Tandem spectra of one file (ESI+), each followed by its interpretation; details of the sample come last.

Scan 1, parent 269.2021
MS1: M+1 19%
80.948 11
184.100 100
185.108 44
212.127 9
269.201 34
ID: C18H24N2, seen as [M+H]+; assigned to 6PPD, CC(C)CC(C)Nc1ccc(Nc2ccccc2)cc1. Estimated probability 0.96. RT 0.8 min. CE 30.
Fragment ions: 269.201 C18H25N2+ precursor | 185.108 C12H13N2+ (C6H12 lost) | 184.100 C12H12N2+•
Structure candidates for C18H24N2 [M+H]+, most likely first: 6PPD, CC(C)CC(C)Nc1ccc(Nc2ccccc2)cc1: 96% | other: 4%

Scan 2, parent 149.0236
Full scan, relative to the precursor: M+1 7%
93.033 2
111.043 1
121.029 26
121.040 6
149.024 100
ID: Composition C8H5O3+; not identified further. Estimated probability 1.00. RT 0.8 min. CE 30.
Fragment ions: 149.024 C8H5O3+ precursor | 121.029 C7H5O2+ (CO lost) | 93.033 C6H5O+ (C2O2 lost)

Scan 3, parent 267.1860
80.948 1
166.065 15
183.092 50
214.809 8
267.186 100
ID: Composition C18H23N2+; not identified further. Estimated probability 0.99. RT 0.8 min. CE 30.
Fragment ions: 267.186 C18H23N2+ precursor | 183.092 C12H11N2+ (C6H12 lost) | 166.065 C12H8N+

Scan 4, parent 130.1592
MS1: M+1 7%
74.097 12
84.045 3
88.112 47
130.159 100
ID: Composition C8H20N+; not identified further. Class: Organonitrogen compounds. Estimated probability 1.00. RT 0.8 min. CE 30.
Fragment ions: 130.159 C8H20N+ precursor | 88.112 C5H14N+ (C3H6 lost) | 74.097 C4H12N+ (C4H8 lost)

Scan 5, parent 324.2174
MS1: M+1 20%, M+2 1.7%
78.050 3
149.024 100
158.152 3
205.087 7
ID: Composition C18H30NO4+; not identified further. Class: Benzene and substituted derivatives. Estimated probability 0.92. RT 0.8 min. CE 30.
Fragment ions: 149.024 C8H5O3+
Structure candidates for C18H26O4 [M+NH4]+, most likely first: Dipentyl phthalate, CCCCCOC(=O)c1ccccc1C(=O)OCCCCC: 11% | other: 89%

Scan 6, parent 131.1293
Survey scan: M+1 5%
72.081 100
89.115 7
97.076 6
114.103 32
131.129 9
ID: C5H14N4, seen as [M+H]+; assigned to Agmatine, N=C(N)NCCCCN. Class: Organonitrogen compounds. Estimated probability 0.92. RT 0.8 min. CE 30.
Fragment ions: 131.129 C5H15N4+ precursor | 114.103 C5H12N3+ (NH3 lost) | 72.081 C4H10N+ (*CCCCN)
Structure candidates for C5H14N4 [M+H]+, most likely first: Agmatine, N=C(N)NCCCCN: 92% | other: 8%

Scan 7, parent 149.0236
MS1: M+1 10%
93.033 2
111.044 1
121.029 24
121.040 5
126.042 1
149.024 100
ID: Composition C8H5O3+; not identified further. Estimated probability 1.00. RT 0.8 min. CE 30.
Fragment ions: 149.024 C8H5O3+ precursor | 121.029 C7H5O2+ (CO lost) | 93.033 C6H5O+ (C2O2 lost)

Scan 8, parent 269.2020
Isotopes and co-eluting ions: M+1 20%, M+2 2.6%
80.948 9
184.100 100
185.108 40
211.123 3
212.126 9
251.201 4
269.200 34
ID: C18H24N2, seen as [M+H]+; assigned to 6PPD, CC(C)CC(C)Nc1ccc(Nc2ccccc2)cc1. Class: Organonitrogen compounds. Estimated probability 0.96. RT 0.8 min. CE 30.
Fragment ions: 269.200 C18H25N2+ precursor | 185.108 C12H13N2+ (C6H12 lost) | 184.100 C12H12N2+•
Structure candidates for C18H24N2 [M+H]+, most likely first: 6PPD, CC(C)CC(C)Nc1ccc(Nc2ccccc2)cc1: 96% | other: 4%

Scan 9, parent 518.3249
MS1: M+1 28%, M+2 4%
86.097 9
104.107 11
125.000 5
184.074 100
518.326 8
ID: Level 3: LPC 18:3 | C26H48NO7P | [M+H]+. RT 0.8 min. CE 30.
Fragment ions: 518.326 C26H49NO7P+ precursor | 184.074 C5H15NO4P+ | 125.000 C2H6O4P+ | 104.107 C5H14NO+ | 86.097 C5H12N+

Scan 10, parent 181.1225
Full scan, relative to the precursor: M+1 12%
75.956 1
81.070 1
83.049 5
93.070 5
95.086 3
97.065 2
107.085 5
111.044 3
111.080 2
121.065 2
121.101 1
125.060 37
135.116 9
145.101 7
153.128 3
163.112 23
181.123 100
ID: Likely formula C11H16O2 ([M+H]+, ion C11H17O2+). Estimated probability 0.93. RT 0.8 min. CE 30.
Fragment ions: 181.123 C11H17O2+ precursor | 163.112 C11H15O+ (H2O lost) | 153.128 C10H17O+ (CO lost) | 145.101 C11H13+ (2 H2O lost) | 135.116 C10H15+ (CH2O2 lost) | 125.060 C7H9O2+ (C4H8 lost) | 121.065 C8H9O+ (C3H8O lost) | 111.080 C7H11O+ (C4H6O lost) | 111.044 C6H7O2+ (C5H10 lost) | 107.085 C8H11+ (C3H6O2 lost) | 97.065 C6H9O+ (C5H8O lost) | 95.086 C7H11+ (C4H6O2 lost) | 93.070 C7H9+ (C4H8O2 lost) | 83.049 C5H7O+ (C6H10O lost)
Structure candidates for C11H16O2 [M+H]+, most likely first: 3-methyl-1-(7-oxabicyclo[2.2.1]heptan-2-yl)but-2-en-1-one, CC(C)=CC(=O)C1CC2CCC1O2: 10% | 2,2-dimethyl-5,6,7,8-tetrahydro-3H-chromen-4-one, CC1(C)CC(=O)C2=C(CCCC2)O1: 6% | CC(C)=CC(=O)CC1CCCC1=O (in silico): 3% | other: 81%

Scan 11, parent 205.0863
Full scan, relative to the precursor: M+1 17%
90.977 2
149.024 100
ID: Composition C12H13O3+; not identified further. Estimated probability 1.00. RT 0.8 min. CE 30.
Fragment ions: 149.024 C8H5O3+ (C4H8 lost)
Structure candidates for C12H14O4 [M+H-H2O]+, most likely first: Diethyl phthalate, CCOC(=O)c1ccccc1C(=O)OCC: 27% | Monobutyl phthalate, CCCCOC(=O)c1ccccc1C(=O)O: 3% | other: 70%

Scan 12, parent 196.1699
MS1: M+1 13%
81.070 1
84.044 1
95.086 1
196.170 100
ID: Composition C12H22NO+; not identified further. Estimated probability 1.00. RT 0.9 min. CE 30.
Fragment ions: 196.170 C12H22NO+ precursor | 95.086 C7H11+ | 84.044 C4H6NO+ | 81.070 C6H9+

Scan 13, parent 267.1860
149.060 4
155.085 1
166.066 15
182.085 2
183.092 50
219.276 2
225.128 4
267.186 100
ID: Composition C18H23N2+; not identified further. Estimated probability 1.00. RT 0.9 min. CE 30.
Fragment ions: 267.186 C18H23N2+ precursor | 183.092 C12H11N2+ (C6H12 lost) | 166.066 C12H8N+
Structure candidates for C18H22N2 [M+H]+, most likely first: CC(C)CC(C)N=C1C=CC(=Nc2ccccc2)C=C1: 30% | CCC(C)C(C)N=C1C=CC(=Nc2ccccc2)C=C1: 4% | other: 66%

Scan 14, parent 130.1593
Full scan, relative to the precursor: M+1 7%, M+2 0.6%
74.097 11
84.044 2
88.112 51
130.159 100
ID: Composition C8H20N+; not identified further. Class: Organonitrogen compounds. Estimated probability 1.00. RT 0.9 min. CE 30.
Fragment ions: 130.159 C8H20N+ precursor | 88.112 C5H14N+ (C3H6 lost) | 74.097 C4H12N+ (C4H8 lost)

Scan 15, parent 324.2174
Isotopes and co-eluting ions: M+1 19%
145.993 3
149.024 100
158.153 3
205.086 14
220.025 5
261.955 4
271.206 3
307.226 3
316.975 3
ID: Composition C18H30NO4+; not identified further. Class: Benzene and substituted derivatives. Estimated probability 0.98. RT 0.9 min. CE 30.
Fragment ions: 149.024 C8H5O3+

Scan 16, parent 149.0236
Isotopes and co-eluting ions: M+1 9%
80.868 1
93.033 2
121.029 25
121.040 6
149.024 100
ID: Composition C8H5O3+; not identified further. Estimated probability 1.00. RT 0.9 min. CE 30.
Fragment ions: 149.024 C8H5O3+ precursor | 121.029 C7H5O2+ (CO lost) | 93.033 C6H5O+ (C2O2 lost)

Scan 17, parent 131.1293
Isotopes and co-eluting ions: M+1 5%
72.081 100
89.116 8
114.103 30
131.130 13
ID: C5H14N4, seen as [M+H]+; assigned to Agmatine, N=C(N)NCCCCN. Class: Organonitrogen compounds. Estimated probability 0.90. RT 0.9 min. CE 30.
Fragment ions: 131.130 C5H15N4+ precursor | 114.103 C5H12N3+ (NH3 lost) | 72.081 C4H10N+ (*CCCCN)
Structure candidates for C5H14N4 [M+H]+, most likely first: Agmatine, N=C(N)NCCCCN: 90% | other: 10%

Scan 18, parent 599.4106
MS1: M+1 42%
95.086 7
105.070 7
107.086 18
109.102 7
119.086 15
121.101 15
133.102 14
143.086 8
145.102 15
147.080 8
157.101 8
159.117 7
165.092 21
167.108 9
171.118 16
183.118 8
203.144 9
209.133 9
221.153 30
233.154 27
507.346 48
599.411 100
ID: Composition C40H55O4+; not identified further. Class: Prenol lipids. Estimated probability 0.99. RT 0.9 min. CE 30.
Fragment ions: 599.411 C40H55O4+ precursor | 507.346 C33H47O4+ (C7H8 lost) | 233.154 C15H21O2+ | 221.153 C14H21O2+ | 209.133 C16H17+ | 203.144 C14H19O+ | 183.118 C14H15+ | 171.118 C13H15+ | 167.108 C10H15O2+ | 165.092 C10H13O2+ | 159.117 C12H15+ | 157.101 C12H13+ | 147.080 C10H11O+ | 145.102 C11H13+ | 143.086 C11H11+ | 133.102 C10H13+ | 119.086 C9H11+ | 109.102 C8H13+ | 107.086 C8H11+ | 105.070 C8H9+ | 95.086 C7H11+

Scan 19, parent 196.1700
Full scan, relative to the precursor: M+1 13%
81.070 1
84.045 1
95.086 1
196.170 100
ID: Composition C12H22NO+; not identified further. Estimated probability 1.00. RT 0.9 min. CE 30.
Fragment ions: 196.170 C12H22NO+ precursor | 95.086 C7H11+ | 84.045 C4H6NO+ | 81.070 C6H9+

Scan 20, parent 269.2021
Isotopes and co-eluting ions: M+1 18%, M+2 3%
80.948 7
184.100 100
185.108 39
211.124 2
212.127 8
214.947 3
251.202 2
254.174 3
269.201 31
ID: C18H24N2, seen as [M+H]+; assigned to 6PPD, CC(C)CC(C)Nc1ccc(Nc2ccccc2)cc1. Class: Organonitrogen compounds. Estimated probability 0.96. RT 0.9 min. CE 30.
Fragment ions: 269.201 C18H25N2+ precursor | 185.108 C12H13N2+ (C6H12 lost) | 184.100 C12H12N2+•
Structure candidates for C18H24N2 [M+H]+, most likely first: 6PPD, CC(C)CC(C)Nc1ccc(Nc2ccccc2)cc1: 96% | other: 4%

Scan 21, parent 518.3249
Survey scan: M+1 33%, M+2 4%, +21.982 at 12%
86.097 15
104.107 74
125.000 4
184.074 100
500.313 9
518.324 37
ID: Level 3: LPC 18:3 | C26H48NO7P | [M+H]+. Double-bond position and branching are not determined. RT 0.9 min. CE 30.
Fragment ions: 518.324 C26H49NO7P+ precursor | 500.313 C26H47NO6P+ (H2O lost) | 184.074 C5H15NO4P+ | 125.000 C2H6O4P+ | 104.107 C5H14NO+ | 86.097 C5H12N+

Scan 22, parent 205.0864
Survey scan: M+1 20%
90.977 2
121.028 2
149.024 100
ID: Composition C12H13O3+; not identified further. Possibly formed in the source. Estimated probability 1.00. RT 0.9 min. CE 30.
Fragment ions: 149.024 C8H5O3+ (C4H8 lost)

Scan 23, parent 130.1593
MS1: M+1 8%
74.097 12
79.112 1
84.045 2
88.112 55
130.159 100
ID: Composition C8H20N+; not identified further. Estimated probability 1.00. RT 0.9 min. CE 30.
Fragment ions: 130.159 C8H20N+ precursor | 88.112 C5H14N+ (C3H6 lost) | 74.097 C4H12N+ (C4H8 lost)

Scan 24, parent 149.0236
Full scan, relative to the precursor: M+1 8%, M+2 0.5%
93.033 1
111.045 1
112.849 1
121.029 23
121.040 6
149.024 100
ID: Composition C8H5O3+; not identified further. Estimated probability 1.00. RT 0.9 min. CE 30.
Fragment ions: 149.024 C8H5O3+ precursor | 121.029 C7H5O2+ (CO lost) | 93.033 C6H5O+ (C2O2 lost)

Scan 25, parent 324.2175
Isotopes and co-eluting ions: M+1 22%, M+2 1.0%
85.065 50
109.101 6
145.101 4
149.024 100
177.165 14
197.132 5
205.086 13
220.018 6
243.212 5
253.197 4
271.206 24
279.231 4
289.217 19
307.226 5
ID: Composition C18H30NO4+; not identified further. Class: Benzene and substituted derivatives. Estimated probability 0.99. RT 0.9 min. CE 30.
Fragment ions: 197.132 C15H17+ | 177.165 C13H21+ | 149.024 C8H5O3+ | 109.101 C8H13+ | 85.065 C5H9O+

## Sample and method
Sample origin: Arabidopsis thaliana
MS platform: Thermo Q Exactive HF hybrid Orbitrap
Sample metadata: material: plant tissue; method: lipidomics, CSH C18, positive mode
Project: Arabidopsis Nit1 knockout metabolomics
